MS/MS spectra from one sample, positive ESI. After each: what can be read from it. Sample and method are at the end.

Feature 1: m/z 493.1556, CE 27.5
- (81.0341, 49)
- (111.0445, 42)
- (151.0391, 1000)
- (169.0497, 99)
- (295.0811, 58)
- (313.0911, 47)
The ion is C20H29O14+.
Peak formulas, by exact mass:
- m/z 313.0911 C14H17O8+
- m/z 295.0811 C14H15O7+
- m/z 169.0497 C8H9O4+
- m/z 151.0391 C8H7O3+
- m/z 111.0445 C6H7O2+
- m/z 81.0341 C5H5O+

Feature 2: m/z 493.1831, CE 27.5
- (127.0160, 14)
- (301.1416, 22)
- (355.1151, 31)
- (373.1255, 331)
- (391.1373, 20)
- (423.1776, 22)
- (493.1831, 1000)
Ion C26H30NaO8+, likely [M+Na]+ of C26H30O8; structure open.
Peak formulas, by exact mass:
- m/z 493.1831 precursor
- m/z 423.1776 C23H28NaO6+
- m/z 391.1373 C18H24NaO8+
- m/z 373.1255 C18H22NaO7+
- m/z 355.1151 C18H20NaO6+
- m/z 301.1416 C16H22NaO4+
- m/z 127.0160 C7H4NaO+

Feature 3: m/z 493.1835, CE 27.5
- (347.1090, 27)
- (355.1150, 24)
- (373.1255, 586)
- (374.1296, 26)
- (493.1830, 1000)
Ion C26H30NaO8+, likely [M+Na]+ of C26H30O8; structure open.
Peak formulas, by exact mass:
- m/z 493.1830 precursor
- m/z 373.1255 C18H22NaO7+
- m/z 355.1150 C18H20NaO6+

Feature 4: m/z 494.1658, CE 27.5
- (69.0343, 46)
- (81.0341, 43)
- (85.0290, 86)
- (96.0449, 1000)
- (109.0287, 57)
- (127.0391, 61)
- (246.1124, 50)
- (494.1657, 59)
Ion formula probably C23H28NO11+.
Peak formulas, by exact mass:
- m/z 494.1657 precursor
- m/z 246.1124 C14H16NO3+
- m/z 127.0391 C6H7O3+
- m/z 109.0287 C6H5O2+
- m/z 96.0449 C5H6NO+
- m/z 85.0290 C4H5O2+
- m/z 81.0341 C5H5O+
- m/z 69.0343 C4H5O+

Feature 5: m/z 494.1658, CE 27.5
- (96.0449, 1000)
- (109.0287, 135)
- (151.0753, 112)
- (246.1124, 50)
Ion formula probably C23H28NO11+.
Peak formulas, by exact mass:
- m/z 246.1124 C14H16NO3+
- m/z 151.0753 C9H11O2+
- m/z 109.0287 C6H5O2+
- m/z 96.0449 C5H6NO+

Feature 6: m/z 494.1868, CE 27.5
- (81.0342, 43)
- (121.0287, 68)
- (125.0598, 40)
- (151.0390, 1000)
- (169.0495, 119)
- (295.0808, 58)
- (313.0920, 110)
Ion C20H32NO13+, likely [M+NH4]+ of C20H28O13; structure open.
Peak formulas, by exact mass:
- m/z 313.0920 C14H17O8+
- m/z 169.0495 C8H9O4+
- m/z 151.0390 C8H7O3+
- m/z 125.0598 C7H9O2+
- m/z 121.0287 C7H5O2+
- m/z 81.0342 C5H5O+

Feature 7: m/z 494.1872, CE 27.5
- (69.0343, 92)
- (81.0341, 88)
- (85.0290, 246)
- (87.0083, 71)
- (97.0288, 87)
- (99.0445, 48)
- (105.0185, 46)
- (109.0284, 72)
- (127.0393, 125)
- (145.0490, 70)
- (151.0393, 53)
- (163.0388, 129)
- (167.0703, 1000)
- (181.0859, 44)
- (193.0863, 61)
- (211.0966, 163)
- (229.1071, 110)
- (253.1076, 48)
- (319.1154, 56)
Ion C20H32NO13+, likely [M+NH4]+ of C20H28O13; structure open.
Peak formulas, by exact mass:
- m/z 253.1076 C13H17O5+
- m/z 229.1071 C11H17O5+
- m/z 211.0966 C11H15O4+
- m/z 193.0863 C11H13O3+
- m/z 181.0859 C10H13O3+
- m/z 167.0703 C9H11O3+
- m/z 163.0388 C9H7O3+
- m/z 151.0393 C8H7O3+
- m/z 145.0490 C6H9O4+
- m/z 127.0393 C6H7O3+
- m/z 109.0284 C6H5O2+
- m/z 105.0185 C3H5O4+
- m/z 99.0445 C5H7O2+
- m/z 97.0288 C5H5O2+
- m/z 87.0083 C3H3O3+
- m/z 85.0290 C4H5O2+
- m/z 81.0341 C5H5O+
- m/z 69.0343 C4H5O+

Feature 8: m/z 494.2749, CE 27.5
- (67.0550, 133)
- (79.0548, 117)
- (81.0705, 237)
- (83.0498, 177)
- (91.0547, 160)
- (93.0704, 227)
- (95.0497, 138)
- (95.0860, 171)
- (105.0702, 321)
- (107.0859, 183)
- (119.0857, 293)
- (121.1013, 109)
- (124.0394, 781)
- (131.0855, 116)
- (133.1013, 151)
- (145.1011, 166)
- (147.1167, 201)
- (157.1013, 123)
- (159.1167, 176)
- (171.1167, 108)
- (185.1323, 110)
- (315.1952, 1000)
The ion is C26H40NO8+.
Peak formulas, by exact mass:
- m/z 315.1952 C20H27O3+
- m/z 185.1323 C14H17+
- m/z 171.1167 C13H15+
- m/z 159.1167 C12H15+
- m/z 157.1013 C12H13+
- m/z 147.1167 C11H15+
- m/z 145.1011 C11H13+
- m/z 133.1013 C10H13+
- m/z 131.0855 C10H11+
- m/z 124.0394 C6H6NO2+
- m/z 121.1013 C9H13+
- m/z 119.0857 C9H11+
- m/z 107.0859 C8H11+
- m/z 105.0702 C8H9+
- m/z 95.0860 C7H11+
- m/z 95.0497 C6H7O+
- m/z 93.0704 C7H9+
- m/z 91.0547 C7H7+
- m/z 83.0498 C5H7O+
- m/z 81.0705 C6H9+
- m/z 79.0548 C6H7+
- m/z 67.0550 C5H7+

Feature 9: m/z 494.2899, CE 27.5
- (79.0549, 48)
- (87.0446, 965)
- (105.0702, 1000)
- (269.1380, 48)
Level 4: C30H39NO5 | [M+H]+.
Peak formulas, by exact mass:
- m/z 269.1380 C14H21O5+
- m/z 105.0702 C8H9+
- m/z 87.0446 C4H7O2+
- m/z 79.0549 C6H7+

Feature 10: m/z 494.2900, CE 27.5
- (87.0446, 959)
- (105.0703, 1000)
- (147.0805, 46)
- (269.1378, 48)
Formula only (level 4): C30H39NO5, [M+H]+.
Peak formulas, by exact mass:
- m/z 269.1378 C14H21O5+
- m/z 147.0805 C10H11O+
- m/z 105.0703 C8H9+
- m/z 87.0446 C4H7O2+

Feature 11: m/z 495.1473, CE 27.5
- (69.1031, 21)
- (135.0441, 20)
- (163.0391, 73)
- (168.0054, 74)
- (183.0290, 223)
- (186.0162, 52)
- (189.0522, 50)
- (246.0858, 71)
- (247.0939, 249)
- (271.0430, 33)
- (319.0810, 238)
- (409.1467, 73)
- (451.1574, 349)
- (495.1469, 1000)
Ion C21H28NaO12+, likely [M+Na]+ of C21H28O12; structure open.
Peak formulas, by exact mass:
- m/z 495.1469 precursor
- m/z 451.1574 C20H28NaO10+
- m/z 409.1467 C18H26NaO9+
- m/z 319.0810 C16H15O7+
- m/z 271.0430 C9H12NaO8+
- m/z 247.0939 C12H16NaO4+
- m/z 246.0858 C12H15NaO4+•
- m/z 189.0522 C9H10NaO3+
- m/z 186.0162 C7H6O6+•
- m/z 183.0290 C8H7O5+
- m/z 168.0054 C7H4O5+•
- m/z 163.0391 C9H7O3+
- m/z 135.0441 C8H7O2+

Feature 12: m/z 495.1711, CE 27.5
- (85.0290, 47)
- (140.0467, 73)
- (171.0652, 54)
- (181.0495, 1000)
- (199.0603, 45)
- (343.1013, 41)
Ion C20H31O14+, likely [M+H]+ of C20H30O14; structure open.
Peak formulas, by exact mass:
- m/z 199.0603 C9H11O5+
- m/z 181.0495 C9H9O4+
- m/z 171.0652 C8H11O4+
- m/z 85.0290 C4H5O2+

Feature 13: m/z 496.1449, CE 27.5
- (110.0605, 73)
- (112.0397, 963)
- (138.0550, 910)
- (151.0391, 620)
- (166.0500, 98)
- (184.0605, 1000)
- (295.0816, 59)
Ion formula probably C22H26NO12+.
Peak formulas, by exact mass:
- m/z 295.0816 C14H15O7+
- m/z 184.0605 C8H10NO4+
- m/z 166.0500 C8H8NO3+
- m/z 151.0391 C8H7O3+
- m/z 138.0550 C7H8NO2+
- m/z 112.0397 C5H6NO2+
- m/z 110.0605 C6H8NO+

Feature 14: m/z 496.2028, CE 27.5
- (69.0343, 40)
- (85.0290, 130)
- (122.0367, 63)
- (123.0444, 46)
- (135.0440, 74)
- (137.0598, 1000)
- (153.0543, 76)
Ion C20H34NO13+, likely [M+NH4]+ of C20H30O13; structure open.
Peak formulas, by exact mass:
- m/z 153.0543 C8H9O3+
- m/z 137.0598 C8H9O2+
- m/z 135.0440 C8H7O2+
- m/z 123.0444 C7H7O2+
- m/z 85.0290 C4H5O2+
- m/z 69.0343 C4H5O+

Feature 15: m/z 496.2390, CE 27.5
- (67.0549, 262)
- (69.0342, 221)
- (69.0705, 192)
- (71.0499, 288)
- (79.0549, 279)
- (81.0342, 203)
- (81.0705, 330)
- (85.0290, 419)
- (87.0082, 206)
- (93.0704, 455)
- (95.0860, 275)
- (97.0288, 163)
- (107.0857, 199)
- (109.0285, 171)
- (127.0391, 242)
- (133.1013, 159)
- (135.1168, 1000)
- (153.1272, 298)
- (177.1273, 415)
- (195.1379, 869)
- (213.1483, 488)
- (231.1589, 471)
Ion C21H38NO12+, likely [M+NH4]+ of C21H34O12; structure open.
Peak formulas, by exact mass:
- m/z 231.1589 C12H23O4+
- m/z 213.1483 C12H21O3+
- m/z 195.1379 C12H19O2+
- m/z 177.1273 C12H17O+
- m/z 153.1272 C10H17O+
- m/z 135.1168 C10H15+
- m/z 133.1013 C10H13+
- m/z 127.0391 C6H7O3+
- m/z 109.0285 C6H5O2+
- m/z 107.0857 C8H11+
- m/z 97.0288 C5H5O2+
- m/z 95.0860 C7H11+
- m/z 93.0704 C7H9+
- m/z 87.0082 C3H3O3+
- m/z 85.0290 C4H5O2+
- m/z 81.0705 C6H9+
- m/z 81.0342 C5H5O+
- m/z 79.0549 C6H7+
- m/z 71.0499 C4H7O+
- m/z 69.0705 C5H9+
- m/z 69.0342 C4H5O+
- m/z 67.0549 C5H7+

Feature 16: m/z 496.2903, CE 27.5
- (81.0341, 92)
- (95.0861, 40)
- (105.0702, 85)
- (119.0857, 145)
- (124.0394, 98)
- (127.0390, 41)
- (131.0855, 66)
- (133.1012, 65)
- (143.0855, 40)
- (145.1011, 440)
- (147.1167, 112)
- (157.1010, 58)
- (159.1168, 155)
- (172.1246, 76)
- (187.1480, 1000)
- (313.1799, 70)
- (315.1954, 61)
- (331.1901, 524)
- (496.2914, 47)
Ion C26H42NO8+, likely [M+NH4]+ of C26H38O8; structure open.
Peak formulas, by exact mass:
- m/z 496.2914 precursor
- m/z 331.1901 C20H27O4+
- m/z 315.1954 C20H27O3+
- m/z 187.1480 C14H19+
- m/z 159.1168 C12H15+
- m/z 157.1010 C12H13+
- m/z 147.1167 C11H15+
- m/z 145.1011 C11H13+
- m/z 143.0855 C11H11+
- m/z 133.1012 C10H13+
- m/z 131.0855 C10H11+
- m/z 127.0390 C6H7O3+
- m/z 119.0857 C9H11+
- m/z 105.0702 C8H9+
- m/z 95.0861 C7H11+
- m/z 81.0341 C5H5O+

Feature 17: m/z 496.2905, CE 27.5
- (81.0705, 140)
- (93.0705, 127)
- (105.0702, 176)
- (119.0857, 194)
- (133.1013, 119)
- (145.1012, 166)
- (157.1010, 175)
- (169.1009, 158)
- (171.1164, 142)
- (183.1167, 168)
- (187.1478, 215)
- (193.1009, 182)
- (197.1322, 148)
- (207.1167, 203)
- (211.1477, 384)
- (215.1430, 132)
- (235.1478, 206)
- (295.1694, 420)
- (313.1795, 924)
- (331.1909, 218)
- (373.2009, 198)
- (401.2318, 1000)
Ion C26H42NO8+, likely [M+NH4]+ of C26H38O8; structure open.
Peak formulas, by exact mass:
- m/z 401.2318 C24H33O5+
- m/z 331.1909 C20H27O4+
- m/z 235.1478 C18H19+
- m/z 215.1430 C15H19O+
- m/z 211.1477 C16H19+
- m/z 207.1167 C16H15+
- m/z 197.1322 C15H17+
- m/z 193.1009 C15H13+
- m/z 187.1478 C14H19+
- m/z 183.1167 C14H15+
- m/z 171.1164 C13H15+
- m/z 169.1009 C13H13+
- m/z 157.1010 C12H13+
- m/z 145.1012 C11H13+
- m/z 133.1013 C10H13+
- m/z 119.0857 C9H11+
- m/z 105.0702 C8H9+
- m/z 93.0705 C7H9+
- m/z 81.0705 C6H9+
Candidates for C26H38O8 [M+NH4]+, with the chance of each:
- CC(=O)OC1C(OC(=O)C(C)C)C2(C)OC3(CCC2(C)C2CCCC4(CO4)C12C)COC(=O)C3, p=0.07
- CCCC(=O)OC1C(OC(C)=O)C2C(C)(C)CCCC2(C)C2CCC3C(=O)OC4OC(O)C12C43, p=0.05
- CCCC(=O)OC1C2C(C)(C)CCCC2(C)C2CCC3C(=O)OC4OC(O)C2(C1OC(C)=O)C43, p=0.05
- something else, p=0.83

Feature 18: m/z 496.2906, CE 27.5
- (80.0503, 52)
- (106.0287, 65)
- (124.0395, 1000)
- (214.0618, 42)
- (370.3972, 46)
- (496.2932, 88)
No confident match or formula.

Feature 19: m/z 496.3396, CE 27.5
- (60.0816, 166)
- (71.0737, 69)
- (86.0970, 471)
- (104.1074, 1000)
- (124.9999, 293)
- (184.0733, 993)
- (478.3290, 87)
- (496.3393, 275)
[M+H]+ of LPC 16:0, C24H50NO7P (rule-based lipid annotation). The spectrum gives chain length, not branching or attachment site.
Peak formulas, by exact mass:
- m/z 496.3393 precursor
- m/z 478.3290 C24H49NO6P+
- m/z 184.0733 C5H15NO4P+
- m/z 124.9999 C2H6O4P+
- m/z 104.1074 C5H14NO+
- m/z 86.0970 C5H12N+
- m/z 60.0816 C3H10N+

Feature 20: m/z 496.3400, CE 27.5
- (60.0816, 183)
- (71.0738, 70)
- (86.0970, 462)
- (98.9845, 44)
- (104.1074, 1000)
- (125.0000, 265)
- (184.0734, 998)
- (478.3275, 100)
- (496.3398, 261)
Lipid: LPC 16:0 (C24H50NO7P, [M+H]+).
Peak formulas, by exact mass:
- m/z 496.3398 precursor
- m/z 184.0734 C5H15NO4P+
- m/z 125.0000 C2H6O4P+
- m/z 104.1074 C5H14NO+
- m/z 98.9845 H4O4P+
- m/z 86.0970 C5H12N+
- m/z 60.0816 C3H10N+

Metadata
Study organism: Scutellaria barbata
MS platform: Q Exactive
Study: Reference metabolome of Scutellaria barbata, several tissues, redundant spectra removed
